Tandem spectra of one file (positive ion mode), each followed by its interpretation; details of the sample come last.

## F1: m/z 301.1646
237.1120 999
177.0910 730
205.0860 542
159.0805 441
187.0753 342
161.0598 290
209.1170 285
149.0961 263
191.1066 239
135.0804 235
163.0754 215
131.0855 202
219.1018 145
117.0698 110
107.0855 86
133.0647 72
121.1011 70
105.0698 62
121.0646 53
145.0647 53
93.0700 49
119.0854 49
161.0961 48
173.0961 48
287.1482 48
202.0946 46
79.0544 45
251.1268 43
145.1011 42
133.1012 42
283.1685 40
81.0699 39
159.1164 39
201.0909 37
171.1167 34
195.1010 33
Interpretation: Ion C15H25O6+, likely [M+H]+ of C15H24O6; structure open. Retention 8.8 min.
Peak assignments: 79.0544 C6H7+ | 93.0700 C7H9+ | 105.0698 C8H9+ | 107.0855 C8H11+ | 117.0698 C9H9+ | 119.0854 C9H11+ | 121.0646 C8H9O+ | 121.1011 C9H13+ | 131.0855 C10H11+ | 133.0647 C9H9O+ | 133.1012 C10H13+ | 135.0804 C9H11O+ | 145.0647 C10H9O+ | 149.0961 C10H13O+ | 159.0805 C11H11O+ | 161.0598 C10H9O2+ | 161.0961 C11H13O+ | 163.0754 C10H11O2+ | 173.0961 C12H13O+ | 187.0753 C12H11O2+ | 191.1066 C12H15O2+ | 205.0860 C12H13O3+ | 209.1170 C12H17O3+ | 219.1018 C13H15O3+ | 237.1120 C13H17O4+ | 287.1482 C14H23O6+

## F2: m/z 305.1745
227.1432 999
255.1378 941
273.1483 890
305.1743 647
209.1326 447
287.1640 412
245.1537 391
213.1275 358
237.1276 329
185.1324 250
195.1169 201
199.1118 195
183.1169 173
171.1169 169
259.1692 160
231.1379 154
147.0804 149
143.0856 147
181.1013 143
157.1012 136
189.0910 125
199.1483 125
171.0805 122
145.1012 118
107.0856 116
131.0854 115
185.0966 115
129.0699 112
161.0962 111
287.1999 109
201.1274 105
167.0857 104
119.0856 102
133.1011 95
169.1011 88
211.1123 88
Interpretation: Composition C18H25O4+; not identified further. Retention 8.9 min.
Peak assignments: 107.0856 C8H11+ | 119.0856 C9H11+ | 129.0699 C10H9+ | 131.0854 C10H11+ | 133.1011 C10H13+ | 143.0856 C11H11+ | 147.0804 C10H11O+ | 157.1012 C12H13+ | 161.0962 C11H13O+ | 167.0857 C13H11+ | 169.1011 C13H13+ | 171.0805 C12H11O+ | 171.1169 C13H15+ | 183.1169 C14H15+ | 185.0966 C13H13O+ | 185.1324 C14H17+ | 189.0910 C12H13O2+ | 195.1169 C15H15+ | 199.1118 C14H15O+ | 199.1483 C15H19+ | 201.1274 C14H17O+ | 209.1326 C16H17+ | 211.1123 C15H15O+ | 213.1275 C15H17O+ | 227.1432 C16H19O+ | 231.1379 C15H19O2+ | 237.1276 C17H17O+ | 245.1537 C16H21O2+ | 255.1378 C17H19O2+ | 259.1692 C17H23O2+ | 273.1483 C17H21O3+ | 287.1640 C18H23O3+ | 305.1743 C18H25O4+ (precursor)

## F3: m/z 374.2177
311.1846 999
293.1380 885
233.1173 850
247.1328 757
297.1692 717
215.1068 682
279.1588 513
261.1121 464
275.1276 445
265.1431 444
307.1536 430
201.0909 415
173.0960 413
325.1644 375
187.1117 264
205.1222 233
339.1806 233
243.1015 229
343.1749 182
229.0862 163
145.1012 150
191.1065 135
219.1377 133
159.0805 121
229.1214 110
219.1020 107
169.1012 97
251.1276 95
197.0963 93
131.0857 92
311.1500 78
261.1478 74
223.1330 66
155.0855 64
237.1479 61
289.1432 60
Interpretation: Ion C18H32NO7+, likely [M+NH4]+ of C18H28O7; structure open. Retention 8.9 min.
Peak assignments: 131.0857 C10H11+ | 155.0855 C12H11+ | 159.0805 C11H11O+ | 169.1012 C13H13+ | 173.0960 C12H13O+ | 187.1117 C13H15O+ | 191.1065 C12H15O2+ | 197.0963 C14H13O+ | 201.0909 C13H13O2+ | 205.1222 C13H17O2+ | 223.1330 C13H19O3+ | 229.1214 C15H17O2+ | 237.1479 C14H21O3+ | 243.1015 C15H15O3+ | 247.1328 C15H19O3+ | 261.1121 C15H17O4+ | 261.1478 C16H21O3+ | 265.1431 C15H21O4+ | 275.1276 C16H19O4+ | 279.1588 C16H23O4+ | 289.1432 C17H21O4+ | 293.1380 C16H21O5+ | 297.1692 C16H25O5+ | 307.1536 C17H23O5+ | 311.1500 C16H23O6+ | 311.1846 C17H27O5+ | 325.1644 C17H25O6+ | 339.1806 C18H27O6+ | 343.1749 C17H27O7+

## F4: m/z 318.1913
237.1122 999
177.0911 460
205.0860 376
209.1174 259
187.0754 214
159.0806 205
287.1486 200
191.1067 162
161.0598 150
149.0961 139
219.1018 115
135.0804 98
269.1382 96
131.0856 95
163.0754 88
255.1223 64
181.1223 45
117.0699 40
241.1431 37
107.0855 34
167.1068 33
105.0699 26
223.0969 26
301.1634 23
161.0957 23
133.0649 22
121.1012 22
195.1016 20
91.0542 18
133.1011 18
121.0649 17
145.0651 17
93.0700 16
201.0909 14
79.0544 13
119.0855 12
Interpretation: Composition C15H28NO6+; not identified further. Class: Fatty Acyls. Retention 8.8 min.
Peak assignments: 131.0856 C10H11+ | 135.0804 C9H11O+ | 149.0961 C10H13O+ | 159.0806 C11H11O+ | 161.0598 C10H9O2+ | 163.0754 C10H11O2+ | 181.1223 C11H17O2+ | 187.0754 C12H11O2+ | 191.1067 C12H15O2+ | 205.0860 C12H13O3+ | 209.1174 C12H17O3+ | 219.1018 C13H15O3+ | 237.1122 C13H17O4+ | 255.1223 C13H19O5+ | 269.1382 C14H21O5+ | 287.1486 C14H23O6+

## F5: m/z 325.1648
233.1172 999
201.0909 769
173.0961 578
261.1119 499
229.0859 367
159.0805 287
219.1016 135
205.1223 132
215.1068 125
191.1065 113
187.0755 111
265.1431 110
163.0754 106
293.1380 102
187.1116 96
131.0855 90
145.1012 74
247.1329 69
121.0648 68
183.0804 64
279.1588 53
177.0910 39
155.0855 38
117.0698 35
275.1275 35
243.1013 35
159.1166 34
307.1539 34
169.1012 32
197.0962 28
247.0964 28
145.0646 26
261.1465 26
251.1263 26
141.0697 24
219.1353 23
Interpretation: Composition C17H25O6+; not identified further. Possibly an in-source product of F3. Retention 8.8 min.
Peak assignments: 121.0648 C8H9O+ | 131.0855 C10H11+ | 159.0805 C11H11O+ | 163.0754 C10H11O2+ | 173.0961 C12H13O+ | 187.1116 C13H15O+ | 191.1065 C12H15O2+ | 205.1223 C13H17O2+ | 215.1068 C14H15O2+ | 219.1016 C13H15O3+ | 229.0859 C14H13O3+ | 233.1172 C14H17O3+ | 247.1329 C15H19O3+ | 261.1119 C15H17O4+ | 265.1431 C15H21O4+ | 279.1588 C16H23O4+ | 293.1380 C16H21O5+

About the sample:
Source given for the study: environmental samples
MS platform: Q Exactive
Run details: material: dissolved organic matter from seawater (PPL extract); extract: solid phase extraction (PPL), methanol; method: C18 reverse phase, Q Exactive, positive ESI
Project: Lab ETNP 2017 and 2018
Keywords: DOM, marine metabolomes
